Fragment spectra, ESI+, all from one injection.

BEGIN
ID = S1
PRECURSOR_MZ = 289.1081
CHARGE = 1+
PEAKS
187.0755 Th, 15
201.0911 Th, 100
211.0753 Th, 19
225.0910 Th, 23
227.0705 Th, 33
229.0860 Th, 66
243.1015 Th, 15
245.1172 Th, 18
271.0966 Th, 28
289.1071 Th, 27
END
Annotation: Ion formula C16H17O5+; adduct and structure open. Estimated probability 1.00. It comes off at 29.1 min.

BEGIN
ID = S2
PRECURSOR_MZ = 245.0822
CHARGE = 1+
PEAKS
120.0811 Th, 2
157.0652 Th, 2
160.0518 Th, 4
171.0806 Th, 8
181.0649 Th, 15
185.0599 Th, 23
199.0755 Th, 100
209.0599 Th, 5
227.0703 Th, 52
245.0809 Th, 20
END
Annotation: Ion formula C14H13O4+; adduct and structure open. Estimated probability 1.00. It comes off at 29.3 min.

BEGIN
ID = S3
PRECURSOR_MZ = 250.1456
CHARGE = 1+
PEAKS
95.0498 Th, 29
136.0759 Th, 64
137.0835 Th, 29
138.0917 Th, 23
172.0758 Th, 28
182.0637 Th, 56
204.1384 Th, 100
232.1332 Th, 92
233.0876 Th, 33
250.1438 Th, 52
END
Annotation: Ion formula C14H20NO3+; adduct and structure open. Estimated probability 1.00. It comes off at 29.8 min.

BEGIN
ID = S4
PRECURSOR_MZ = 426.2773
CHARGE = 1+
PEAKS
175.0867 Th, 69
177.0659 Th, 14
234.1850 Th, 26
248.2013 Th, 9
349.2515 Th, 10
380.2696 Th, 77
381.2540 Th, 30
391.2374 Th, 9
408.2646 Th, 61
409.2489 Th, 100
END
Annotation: Ion formula C25H36N3O3+; adduct and structure open. Estimated probability 1.00. It comes off at 29.4 min.

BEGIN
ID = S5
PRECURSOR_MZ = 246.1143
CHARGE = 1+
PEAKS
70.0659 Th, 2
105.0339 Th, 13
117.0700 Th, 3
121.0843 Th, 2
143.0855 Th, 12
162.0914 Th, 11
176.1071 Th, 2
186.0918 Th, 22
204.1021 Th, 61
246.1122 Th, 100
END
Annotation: Ion formula C14H16NO3+; adduct and structure open. Estimated probability 1.00. It comes off at 28.4 min.

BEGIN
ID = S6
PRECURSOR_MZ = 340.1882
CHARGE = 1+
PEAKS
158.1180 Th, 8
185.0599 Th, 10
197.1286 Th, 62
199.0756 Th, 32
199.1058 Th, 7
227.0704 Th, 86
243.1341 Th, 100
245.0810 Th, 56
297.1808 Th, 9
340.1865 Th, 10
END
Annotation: Ion formula C16H26N3O5+; adduct and structure open. Estimated probability 0.95. It comes off at 29.4 min.

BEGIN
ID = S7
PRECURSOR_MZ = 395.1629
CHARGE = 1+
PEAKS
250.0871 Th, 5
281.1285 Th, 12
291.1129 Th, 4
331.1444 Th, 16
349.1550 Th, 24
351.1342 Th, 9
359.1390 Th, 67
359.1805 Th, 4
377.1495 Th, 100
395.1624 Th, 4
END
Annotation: Likely formula C22H22N2O5 ([M+H]+, ion C22H23N2O5+). Estimated probability 0.95. It comes off at 29.9 min.

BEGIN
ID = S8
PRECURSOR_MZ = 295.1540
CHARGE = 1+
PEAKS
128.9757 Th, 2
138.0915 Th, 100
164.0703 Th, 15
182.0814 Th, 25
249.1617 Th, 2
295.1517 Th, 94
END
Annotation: Not annotated. It comes off at 27.3 min.

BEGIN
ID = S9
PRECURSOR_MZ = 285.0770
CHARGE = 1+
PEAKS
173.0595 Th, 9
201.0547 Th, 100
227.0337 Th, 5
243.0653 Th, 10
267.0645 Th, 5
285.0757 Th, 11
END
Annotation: Likely formula C16H12O5 ([M+H]+, ion C16H13O5+). Estimated probability 0.97. It comes off at 27.8 min.
Possible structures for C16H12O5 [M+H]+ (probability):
  5-[(4-hydroxy-6-oxopyran-2-yl)methyl]-2-methylchromen-4-one, Cc1cc(=O)c2c(Cc3cc(O)cc(=O)o3)cccc2o1: 0.36
  Dehydromutactin, Cc1cc(O)c2c(O)cccc2c1-c1cc(O)cc(=O)o1: 0.12
  something else: 0.52

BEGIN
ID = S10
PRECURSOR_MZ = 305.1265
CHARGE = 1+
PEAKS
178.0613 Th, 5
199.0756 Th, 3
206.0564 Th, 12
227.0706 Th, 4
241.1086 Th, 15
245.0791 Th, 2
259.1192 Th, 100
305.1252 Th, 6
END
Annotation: Likely formula C14H16N4O4 ([M+H]+, ion C14H17N4O4+). Estimated probability 0.99. It comes off at 29.7 min.
Possible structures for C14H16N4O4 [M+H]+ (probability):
  Cc1nc2ccc(C(=O)NC(C(=O)O)C(C)C)nc2c(=O)[nH]1 (in silico): 0.10
  something else: 0.90

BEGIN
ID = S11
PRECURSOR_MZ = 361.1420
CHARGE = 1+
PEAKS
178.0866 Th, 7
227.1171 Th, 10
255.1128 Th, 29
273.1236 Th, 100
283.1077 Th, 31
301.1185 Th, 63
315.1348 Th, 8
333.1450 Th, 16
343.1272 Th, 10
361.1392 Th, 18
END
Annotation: Likely formula C18H20N2O6 ([M+H]+, ion C18H21N2O6+). Estimated probability 0.96. It comes off at 29.7 min.
Possible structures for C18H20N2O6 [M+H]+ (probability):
  CC1=C(CCC(=O)O)C(=Cc2[nH]c(C=O)c(C)c2CCC(=O)O)NC1=O (in silico): 0.09
  Cc1c(-c2[nH]c(C=O)c(CCC(=O)O)c2C)[nH]c(C=O)c1CCC(=O)O (in silico): 0.03
  Cc1c(C=O)[nH]c(-c2[nH]c(C=O)c(C)c2CCC(=O)O)c1CCC(=O)O (in silico): 0.03
  something else: 0.85

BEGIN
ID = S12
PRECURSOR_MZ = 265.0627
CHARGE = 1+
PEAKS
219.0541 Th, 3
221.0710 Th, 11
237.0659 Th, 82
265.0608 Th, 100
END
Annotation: Likely formula C15H8N2O3 ([M+H]+, ion C15H9N2O3+). Estimated probability 0.98. It comes off at 28.0 min.
Possible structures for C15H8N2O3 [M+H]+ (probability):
  O=C(O)c1cc2c3ccccc3n3c(=O)ccc(n1)c23: 0.43
  O=C1C(O)=Cc2ccnc3c2c1nc1ccc(O)cc13: 0.14
  something else: 0.43

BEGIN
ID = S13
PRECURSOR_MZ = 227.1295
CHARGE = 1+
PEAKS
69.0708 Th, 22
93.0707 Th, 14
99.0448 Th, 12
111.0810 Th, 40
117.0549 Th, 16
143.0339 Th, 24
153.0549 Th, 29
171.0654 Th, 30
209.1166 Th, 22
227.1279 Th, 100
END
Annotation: Best formula C12H18O4 as [M+H]+; not identified further. It comes off at 29.8 min.

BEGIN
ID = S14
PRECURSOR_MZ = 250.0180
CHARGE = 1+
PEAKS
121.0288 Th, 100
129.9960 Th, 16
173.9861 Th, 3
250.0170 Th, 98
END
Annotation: Likely formula C11H7NO4S ([M+H]+, ion C11H8NO4S+). Estimated probability 0.99. It comes off at 27.8 min.
Possible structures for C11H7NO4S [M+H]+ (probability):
  O=C(O)c1csc(C(=O)c2ccc(O)cc2)n1 (in silico): 0.08
  O=C(O)c1csc(C(=O)c2ccccc2O)n1 (in silico): 0.04
  something else: 0.88

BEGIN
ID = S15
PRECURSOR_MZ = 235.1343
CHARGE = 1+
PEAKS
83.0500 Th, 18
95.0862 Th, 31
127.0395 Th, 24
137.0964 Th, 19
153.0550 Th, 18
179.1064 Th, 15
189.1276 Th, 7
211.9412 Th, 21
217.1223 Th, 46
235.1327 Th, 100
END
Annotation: Ion formula C14H19O3+; adduct and structure open. Estimated probability 1.00. It comes off at 27.6 min.

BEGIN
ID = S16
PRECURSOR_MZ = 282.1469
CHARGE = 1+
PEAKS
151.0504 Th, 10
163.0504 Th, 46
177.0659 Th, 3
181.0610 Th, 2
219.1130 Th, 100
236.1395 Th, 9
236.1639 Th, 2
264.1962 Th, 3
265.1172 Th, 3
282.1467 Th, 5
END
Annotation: Likely formula C13H19N3O4 ([M+H]+, ion C13H20N3O4+). Estimated probability 0.77. It comes off at 28.5 min.

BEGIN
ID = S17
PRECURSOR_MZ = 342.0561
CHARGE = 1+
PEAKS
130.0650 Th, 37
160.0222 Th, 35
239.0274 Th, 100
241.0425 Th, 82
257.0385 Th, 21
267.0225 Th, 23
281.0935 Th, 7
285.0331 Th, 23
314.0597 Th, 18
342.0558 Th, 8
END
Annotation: Ion formula C16H12N3O4S+; adduct and structure open. Estimated probability 0.94. It comes off at 28.9 min.

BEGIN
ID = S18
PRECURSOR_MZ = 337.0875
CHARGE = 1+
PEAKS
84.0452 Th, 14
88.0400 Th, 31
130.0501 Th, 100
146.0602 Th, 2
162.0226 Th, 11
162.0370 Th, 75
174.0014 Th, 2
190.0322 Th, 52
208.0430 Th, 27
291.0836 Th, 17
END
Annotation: Likely formula C15H16N2O5S ([M+H]+, ion C15H17N2O5S+). Class: Carboxylic acids and derivatives. Estimated probability 0.98. It comes off at 28.4 min.

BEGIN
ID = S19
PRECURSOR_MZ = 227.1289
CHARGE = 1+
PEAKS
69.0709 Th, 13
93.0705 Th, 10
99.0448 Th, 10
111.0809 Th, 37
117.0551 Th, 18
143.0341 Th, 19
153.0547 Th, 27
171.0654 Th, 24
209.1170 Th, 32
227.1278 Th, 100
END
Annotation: Likely formula C12H18O4 ([M+H]+, ion C12H19O4+). Estimated probability 0.99. It comes off at 27.8 min.

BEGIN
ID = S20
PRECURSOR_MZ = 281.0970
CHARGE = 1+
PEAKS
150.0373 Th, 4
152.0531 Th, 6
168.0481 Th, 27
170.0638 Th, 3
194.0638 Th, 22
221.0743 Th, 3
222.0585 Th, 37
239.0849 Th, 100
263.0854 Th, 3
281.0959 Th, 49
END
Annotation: Ion formula C13H17N2O3S+; adduct and structure open. Estimated probability 1.00. It comes off at 27.7 min.

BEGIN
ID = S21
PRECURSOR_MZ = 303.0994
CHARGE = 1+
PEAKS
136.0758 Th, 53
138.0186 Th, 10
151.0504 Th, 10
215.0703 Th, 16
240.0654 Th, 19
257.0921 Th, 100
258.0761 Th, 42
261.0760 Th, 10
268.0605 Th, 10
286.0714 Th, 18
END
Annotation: Likely formula C15H14N2O5 ([M+H]+, ion C15H15N2O5+). Class: Carboxylic acids and derivatives. Estimated probability 0.96. It comes off at 29.8 min.

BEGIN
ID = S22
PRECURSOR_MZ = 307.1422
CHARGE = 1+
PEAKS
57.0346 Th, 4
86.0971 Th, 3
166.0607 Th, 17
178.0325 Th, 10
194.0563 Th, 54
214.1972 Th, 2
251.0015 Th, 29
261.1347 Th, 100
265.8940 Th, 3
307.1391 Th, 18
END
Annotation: Likely formula C14H18N4O4 ([M+H]+, ion C14H19N4O4+). Class: Carboxylic acids and derivatives. Estimated probability 0.91. It comes off at 28.2 min.
Possible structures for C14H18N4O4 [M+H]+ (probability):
  CCC(C)C(NC(=O)c1cc(C)c2c(=O)[nH][nH]c2n1)C(=O)O (in silico): 0.14
  something else: 0.86

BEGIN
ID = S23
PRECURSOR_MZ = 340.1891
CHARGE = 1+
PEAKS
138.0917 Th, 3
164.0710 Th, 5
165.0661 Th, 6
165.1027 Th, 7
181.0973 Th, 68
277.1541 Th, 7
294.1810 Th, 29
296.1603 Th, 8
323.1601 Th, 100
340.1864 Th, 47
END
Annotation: Likely formula C16H25N3O5 ([M+H]+, ion C16H26N3O5+). Estimated probability 0.71. It comes off at 28.4 min.

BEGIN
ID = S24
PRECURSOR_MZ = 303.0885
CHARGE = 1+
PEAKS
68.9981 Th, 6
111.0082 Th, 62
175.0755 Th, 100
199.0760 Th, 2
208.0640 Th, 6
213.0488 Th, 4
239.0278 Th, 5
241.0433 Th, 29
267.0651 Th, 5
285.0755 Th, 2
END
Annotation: Likely formula C16H14O6 ([M+H]+, ion C16H15O6+). Estimated probability 0.95. It comes off at 27.3 min.
Possible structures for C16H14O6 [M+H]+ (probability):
  CC1(O)CC(=O)c2c(Cc3cc(O)cc(=O)o3)cccc2O1: 0.16
  EM18, CC1(O)CC(=O)c2c(O)cccc2C1c1cc(=O)cc(O)o1: 0.14
  Mutactin, Cc1cc(O)c2c(c1-c1cc(=O)cc(O)o1)CC(O)CC2=O: 0.05
  Cc1cccc2c1C(=O)CC(O)(Cc1cc(=O)cc(O)o1)O2 (in silico): 0.03
  something else: 0.62

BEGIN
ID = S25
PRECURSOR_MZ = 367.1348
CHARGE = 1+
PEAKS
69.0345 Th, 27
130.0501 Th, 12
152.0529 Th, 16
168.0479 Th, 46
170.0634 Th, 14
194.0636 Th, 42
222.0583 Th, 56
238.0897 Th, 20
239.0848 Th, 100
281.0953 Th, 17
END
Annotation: Likely formula C17H22N2O5S ([M+H]+, ion C17H23N2O5S+). Estimated probability 0.93. It comes off at 27.4 min.

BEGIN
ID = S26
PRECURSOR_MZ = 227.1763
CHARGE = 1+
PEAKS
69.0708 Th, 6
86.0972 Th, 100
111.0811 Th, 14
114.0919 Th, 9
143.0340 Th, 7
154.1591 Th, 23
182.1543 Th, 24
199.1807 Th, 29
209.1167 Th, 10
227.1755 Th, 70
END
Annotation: Likely formula C12H22N2O2 ([M+H]+, ion C12H23N2O2+). Class: Carboxylic acids and derivatives. Estimated probability 0.99. It comes off at 29.0 min.
Possible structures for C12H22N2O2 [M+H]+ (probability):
  Cyclo(L-leucyl-leucyl), CC(C)CC1NC(=O)C(CC(C)C)NC1=O: 0.16
  Cyclo-(Leu-Ile), CCC(C)C1N=C(O)C(CC(C)C)N=C1O: 0.07
  cyclo(L-isoleucyl-isoleucyl), CCC(C)C1NC(=O)C(C(C)CC)NC1=O: 0.03
  something else: 0.74

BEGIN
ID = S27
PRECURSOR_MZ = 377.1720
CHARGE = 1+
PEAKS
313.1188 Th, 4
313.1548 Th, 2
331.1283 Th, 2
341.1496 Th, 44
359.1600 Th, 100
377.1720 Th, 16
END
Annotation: Ion formula probably C19H25N2O6+. Estimated probability 0.85. It comes off at 27.7 min.

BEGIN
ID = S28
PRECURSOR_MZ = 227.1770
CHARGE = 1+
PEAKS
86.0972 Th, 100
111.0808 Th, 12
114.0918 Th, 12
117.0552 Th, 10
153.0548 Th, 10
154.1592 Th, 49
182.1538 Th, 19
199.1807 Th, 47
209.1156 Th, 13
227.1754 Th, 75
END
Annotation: Likely formula C12H22N2O2 ([M+H]+, ion C12H23N2O2+). Estimated probability 0.98. It comes off at 28.2 min.
Possible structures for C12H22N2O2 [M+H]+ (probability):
  Cyclo(L-leucyl-leucyl), CC(C)CC1NC(=O)C(CC(C)C)NC1=O: 0.16
  Cyclo-(Leu-Ile), CCC(C)C1N=C(O)C(CC(C)C)N=C1O: 0.07
  cyclo(L-isoleucyl-isoleucyl), CCC(C)C1NC(=O)C(C(C)CC)NC1=O: 0.03
  something else: 0.74

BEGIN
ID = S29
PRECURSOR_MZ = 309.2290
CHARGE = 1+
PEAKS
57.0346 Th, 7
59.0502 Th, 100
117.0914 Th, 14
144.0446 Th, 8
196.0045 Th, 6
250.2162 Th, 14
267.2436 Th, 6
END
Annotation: Likely formula C15H32O6 ([M+H]+, ion C15H33O6+). Estimated probability 0.97. It comes off at 29.7 min.
Possible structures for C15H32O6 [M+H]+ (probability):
  PPG (5), CC(O)COC(C)COC(C)COC(C)COC(C)CO: 0.28
  CC(O)COCC(C)OC(C)COCC(C)OC(C)CO: 0.08
  CC(O)COC(C)COCC(C)OCC(C)OCC(C)O: 0.04
  OCCCOCCCOCCCOCCCOCCCO: 0.03
  something else: 0.57

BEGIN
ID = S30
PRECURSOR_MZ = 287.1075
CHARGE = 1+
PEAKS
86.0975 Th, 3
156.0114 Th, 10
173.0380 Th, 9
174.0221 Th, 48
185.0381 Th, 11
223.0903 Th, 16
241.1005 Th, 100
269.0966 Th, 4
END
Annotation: Ion C12H19N2O4S+; neutral C12H18N2O4S, RDBE 5; structure open. It comes off at 29.5 min.

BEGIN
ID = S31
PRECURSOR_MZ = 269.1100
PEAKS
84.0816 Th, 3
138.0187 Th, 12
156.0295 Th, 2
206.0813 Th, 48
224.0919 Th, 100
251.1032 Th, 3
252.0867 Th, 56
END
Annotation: No confident match or formula. It comes off at 29.0 min.

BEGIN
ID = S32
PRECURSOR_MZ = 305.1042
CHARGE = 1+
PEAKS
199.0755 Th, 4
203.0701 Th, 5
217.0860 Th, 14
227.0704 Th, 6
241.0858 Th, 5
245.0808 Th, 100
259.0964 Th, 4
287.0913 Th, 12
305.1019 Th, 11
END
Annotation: Likely formula C16H16O6 ([M+H]+, ion C16H17O6+). Estimated probability 0.80. It comes off at 28.7 min.

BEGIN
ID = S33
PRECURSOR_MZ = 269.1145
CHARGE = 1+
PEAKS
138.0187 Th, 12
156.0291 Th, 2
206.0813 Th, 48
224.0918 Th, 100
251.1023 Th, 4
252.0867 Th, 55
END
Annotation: Likely formula C12H16N2O5 ([M+H]+, ion C12H17N2O5+). Estimated probability 0.95. It comes off at 29.1 min.

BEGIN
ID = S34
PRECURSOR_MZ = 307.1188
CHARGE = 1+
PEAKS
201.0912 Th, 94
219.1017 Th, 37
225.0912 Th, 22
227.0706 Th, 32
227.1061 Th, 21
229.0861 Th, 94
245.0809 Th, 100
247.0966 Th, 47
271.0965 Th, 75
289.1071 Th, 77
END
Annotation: Ion formula probably C16H19O6+. Estimated probability 0.86. It comes off at 29.1 min.

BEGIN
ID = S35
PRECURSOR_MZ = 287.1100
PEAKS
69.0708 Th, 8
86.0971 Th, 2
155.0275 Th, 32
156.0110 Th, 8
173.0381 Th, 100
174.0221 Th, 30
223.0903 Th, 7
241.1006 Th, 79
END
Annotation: Not annotated. It comes off at 29.1 min.

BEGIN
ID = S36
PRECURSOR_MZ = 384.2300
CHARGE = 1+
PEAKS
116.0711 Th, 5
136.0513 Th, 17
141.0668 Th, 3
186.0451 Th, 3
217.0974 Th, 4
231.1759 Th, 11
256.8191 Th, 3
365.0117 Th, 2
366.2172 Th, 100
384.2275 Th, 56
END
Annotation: Likely formula C22H29N3O3 ([M+H]+, ion C22H30N3O3+). Estimated probability 0.88. It comes off at 27.2 min.

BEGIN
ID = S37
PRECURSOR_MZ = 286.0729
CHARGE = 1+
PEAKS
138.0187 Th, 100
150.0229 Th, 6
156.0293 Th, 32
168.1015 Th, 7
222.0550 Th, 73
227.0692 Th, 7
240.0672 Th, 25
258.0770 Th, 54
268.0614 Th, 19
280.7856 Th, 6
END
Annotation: Ion formula C15H12NO5+; adduct and structure open. Estimated probability 0.99. It comes off at 30.0 min.

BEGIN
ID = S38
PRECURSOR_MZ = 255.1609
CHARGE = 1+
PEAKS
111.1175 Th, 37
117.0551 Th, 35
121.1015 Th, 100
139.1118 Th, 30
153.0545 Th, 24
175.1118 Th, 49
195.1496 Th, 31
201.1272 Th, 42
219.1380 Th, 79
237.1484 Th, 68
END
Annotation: Ion formula C14H23O4+; adduct and structure open. Estimated probability 1.00. It comes off at 27.2 min.

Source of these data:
Source: Streptomyces coelicolor
Acquired on: Diones UltiMate 3000
Preparation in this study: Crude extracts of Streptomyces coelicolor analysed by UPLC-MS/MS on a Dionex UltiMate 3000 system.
Data set: Streptomyces data August 2019
Keywords: Streptomyces
